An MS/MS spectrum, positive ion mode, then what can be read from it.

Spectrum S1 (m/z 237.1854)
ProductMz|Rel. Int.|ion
87.036|11|
99.044|26|C5H7O2+
105.070|11|C8H9+
108.090|18|
111.083|14|
113.095|14|C7H13O+
119.086|26|C9H11+
121.102|15|C9H13+
125.094|17|
125.132|12|C9H17+
129.097|11|
133.099|24|
149.130|12|
151.109|15|
155.127|11|
158.969|12|
161.133|39|C12H17+ (loss of C3H8O2)
163.107|16|
167.146|16|
169.075|11|
175.148|24|C13H19+ (loss of C2H6O2)
177.125|15|C12H17O+ (loss of C3H8O)
177.164|22|C13H21+ (loss of C2H4O2)
178.163|14|
179.143|38|C12H19O+ (loss of C3H6O)
180.146|11|
181.120|23|
185.036|10|
195.175|13|C13H23O+ (loss of C2H2O)
198.111|10|
201.163|74|C15H21+ (loss of 2 H2O)
203.144|10|C14H19O+ (loss of CH6O)
219.174|64|C15H23O+ (loss of H2O)
235.128|17|
235.166|30|
237.184|100|C15H25O2+ precursor
Assignment: Composition C15H25O2+; not identified further. Eluted at 226 s.

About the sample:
Source: Cyanobacteria
Acquired on: maXis
Preparation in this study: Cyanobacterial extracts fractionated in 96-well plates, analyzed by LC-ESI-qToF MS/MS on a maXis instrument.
Sample: method: LC-ESI-qToF MS/MS, maXis
Study: Cyanobacteria
Repository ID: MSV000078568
